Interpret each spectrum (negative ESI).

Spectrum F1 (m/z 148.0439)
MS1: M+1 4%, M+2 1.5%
strong (>30%): 46.9962 [CH3S-]
weak (<5%): 62.9856 148.0451 [C5H10NO2S- precursor]
Annotation: Best structure, with high confidence: Methionine, CSCCC(N)C(=O)O (C5H11NO2S, [M-H]-). Likely class: Carboxylic acids and derivatives. (p = 0.90). Retention 6.2 min. Collision energy 77.
Structure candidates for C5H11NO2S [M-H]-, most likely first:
0.90 Methionine, CSCCC(N)C(=O)O
0.10 none of these

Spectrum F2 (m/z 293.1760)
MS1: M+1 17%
strong (>30%): 221.1545 [C14H21O2- loss of C3H4O2] 220.1474 [C14H20O2-•] 236.1057 [C13H16O4-•]
medium (5-30%): 97.0090 213.8871 252.8091
Annotation: Precursor ion composition C17H25O4-; no structure assigned. Retention 6.4 min. Collision energy 77.

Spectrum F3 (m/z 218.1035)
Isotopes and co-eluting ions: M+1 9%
strong (>30%): 88.0405 [C3H6NO2-] 146.0824 [C6H12NO3- (*NC(=O)C(O)C(C)(C)CO)]
medium (5-30%): 71.0504 [C4H7O- (*C(C)(C)CO)] 59.0140 [C2H3O2- acetate or sugar cross-ring ion] 218.1043 [C9H16NO5- precursor] 71.0139 [C3H3O2-] 60.0174 104.9783
Annotation: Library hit: pantothenic acid; C9H17NO5; [M-H]-; CC(C)(CO)C(O)C(=O)NCCC(=O)O. Retention 6.4 min. Collision energy 77.

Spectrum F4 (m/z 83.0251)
strong (>30%): 83.0252 [C3H3N2O- precursor] 41.0146
medium (5-30%): 68.0019 [C2N2O-•] 40.0069
Annotation: Ion C3H3N2O-, likely [M-H]- of C3H4N2O; structure open. (p = 0.99). Retention 6.4 min. Collision energy 77.
Structure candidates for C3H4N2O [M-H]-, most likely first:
0.43 N-cyanoacetamide, CC(=O)NC#N
0.57 none of these

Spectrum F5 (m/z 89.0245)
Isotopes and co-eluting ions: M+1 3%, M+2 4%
strong (>30%): 89.0245 [C3H5O3- precursor] 43.0190 [C2H3O- loss of CH2O2]
medium (5-30%): 41.0033 [C2HO- loss of CH4O2]
weak (<5%): 70.8839 80.9247
Annotation: The ion is C3H5O3-. (p = 1.00). Retention 6.5 min. Collision energy 77.

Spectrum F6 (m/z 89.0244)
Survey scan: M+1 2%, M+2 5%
strong (>30%): 89.0245 [C3H5O3- precursor] 43.0190 [C2H3O- loss of CH2O2]
weak (<5%): 41.0034 [C2HO- loss of CH4O2] 59.0241
Annotation: The ion is C3H5O3-. (p = 1.00). Retention 6.5 min. Collision energy 77.

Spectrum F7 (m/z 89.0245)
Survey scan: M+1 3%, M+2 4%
strong (>30%): 89.0246 [C3H5O3- precursor] 43.0190 [C2H3O- loss of CH2O2]
medium (5-30%): 41.0033 [C2HO- loss of CH4O2]
weak (<5%): 42.0472
Annotation: The ion is C3H5O3-. (p = 1.00). Retention 6.6 min. Collision energy 77.

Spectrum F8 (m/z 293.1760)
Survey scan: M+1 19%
strong (>30%): 221.1548 [C14H21O2- loss of C3H4O2] 236.1053 [C13H16O4-•] 220.1472 [C14H20O2-•]
medium (5-30%): 51.9926
Annotation: Ion C17H25O4-, likely [M-H]- of C17H26O4; structure open. (p = 0.97). Retention 6.6 min. Collision energy 77.
Structure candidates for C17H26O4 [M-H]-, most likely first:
0.36 CC(C)(C)C1=CC(O)(CCC(=O)O)C=C(C(C)(C)C)C1=O
0.04 CCOC(=O)C1=CC(O)(C(C)(C)C)C(=O)C(C(C)(C)C)=C1
0.04 (3,5-ditert-butyl-4-hydroxyphenyl) 3-hydroxypropanoate, CC(C)(C)c1cc(OC(=O)CCO)cc(C(C)(C)C)c1O
0.56 none of these

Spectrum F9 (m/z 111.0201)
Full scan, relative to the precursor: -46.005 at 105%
strong (>30%): 41.9986 [CNO- loss of C3H3NO] 111.0201 [C4H3N2O2- precursor]
medium (5-30%): 83.9823 89.8995
Annotation: The ion is C4H3N2O2-. (p = 1.00). Retention 6.7 min. Collision energy 77.

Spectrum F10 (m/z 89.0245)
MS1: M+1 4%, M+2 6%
strong (>30%): 89.0245 [C3H5O3- precursor] 43.0190 [C2H3O- loss of CH2O2]
medium (5-30%): 41.0033 [C2HO- loss of CH4O2] 40.9200
weak (<5%): 50.8942
Annotation: The ion is C3H5O3-. (p = 1.00). Retention 6.9 min. Collision energy 77.

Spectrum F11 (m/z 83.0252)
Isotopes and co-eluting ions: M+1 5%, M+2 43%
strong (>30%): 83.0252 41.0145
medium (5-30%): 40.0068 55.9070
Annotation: Ion C3H3N2O-, likely [M-H]- of C3H4N2O; structure open. (p = 0.98). Retention 6.9 min. Collision energy 77.
Structure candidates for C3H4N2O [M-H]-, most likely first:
0.11 N-cyanoacetamide, CC(=O)NC#N
0.89 none of these

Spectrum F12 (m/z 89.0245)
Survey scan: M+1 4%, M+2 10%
strong (>30%): 89.0246 [C3H5O3- precursor] 43.0190 [C2H3O- loss of CH2O2]
medium (5-30%): 41.0034 [C2HO- loss of CH4O2] 40.0175
Annotation: The ion is C3H5O3-. (p = 1.00). Retention 7.1 min. Collision energy 77.

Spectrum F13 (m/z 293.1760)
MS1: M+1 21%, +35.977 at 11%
strong (>30%): 221.1548 [C14H21O2- loss of C3H4O2] 236.1053 [C13H16O4-•] 220.1468 [C14H20O2-•]
medium (5-30%): 221.1817 148.0517 193.1601 [C13H21O-] 143.1308 61.9174 72.9063
Annotation: Level 4: C17H25O4-. Retention 7.1 min. Collision energy 77.

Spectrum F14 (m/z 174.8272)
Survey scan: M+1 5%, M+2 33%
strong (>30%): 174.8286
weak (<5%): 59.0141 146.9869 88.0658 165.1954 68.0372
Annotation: No annotation. Retention 7.2 min. Collision energy 77.

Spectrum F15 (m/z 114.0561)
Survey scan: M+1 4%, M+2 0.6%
strong (>30%): 114.0562 [C5H8NO2- precursor]
weak (<5%): 68.0506 [C4H6N- loss of CH2O2] 112.0415 71.0768
Annotation: The ion is C5H8NO2-. (p = 1.00). Retention 7.2 min. Collision energy 77.

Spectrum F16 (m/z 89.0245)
strong (>30%): 89.0246 [C3H5O3- precursor] 43.0190 [C2H3O- loss of CH2O2]
medium (5-30%): 41.0033 [C2HO- loss of CH4O2] 77.0380 77.9533
Annotation: The ion is C3H5O3-. (p = 1.00). Retention 7.2 min. Collision energy 77.

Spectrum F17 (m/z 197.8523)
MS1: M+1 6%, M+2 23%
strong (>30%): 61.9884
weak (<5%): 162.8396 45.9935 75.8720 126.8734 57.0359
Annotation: No confident match or formula. Retention 7.2 min. Collision energy 77.

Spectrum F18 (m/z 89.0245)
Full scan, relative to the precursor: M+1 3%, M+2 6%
strong (>30%): 89.0245 [C3H5O3- precursor] 43.0190 [C2H3O- loss of CH2O2]
medium (5-30%): 41.0034 [C2HO- loss of CH4O2] 48.0350
Annotation: The ion is C3H5O3-. (p = 1.00). Retention 7.3 min. Collision energy 77.

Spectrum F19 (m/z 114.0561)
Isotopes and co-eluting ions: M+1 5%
strong (>30%): 114.0562 [C5H8NO2- precursor]
weak (<5%): 68.0506 [C4H6N- loss of CH2O2] 86.0244 [C3H4NO2- loss of C2H4]
Annotation: The ion is C5H8NO2-. Likely class: Carboxylic acids and derivatives. (p = 1.00). Retention 7.3 min. Collision energy 77.

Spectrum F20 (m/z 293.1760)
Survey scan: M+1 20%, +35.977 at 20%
strong (>30%): 221.1549 [C14H21O2- loss of C3H4O2] 220.1475 [C14H20O2-•] 236.1056 [C13H16O4-•]
medium (5-30%): 274.8825
weak (<5%): 71.0141 [C3H3O2-] 193.1579 135.0650
Annotation: The ion is best explained as C17H25O4-. Retention 7.4 min. Collision energy 77.

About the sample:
MS platform: Thermo Orbitrap Exploris 240
Run type: pooled QC
This injection: material: Bacterial cells
Data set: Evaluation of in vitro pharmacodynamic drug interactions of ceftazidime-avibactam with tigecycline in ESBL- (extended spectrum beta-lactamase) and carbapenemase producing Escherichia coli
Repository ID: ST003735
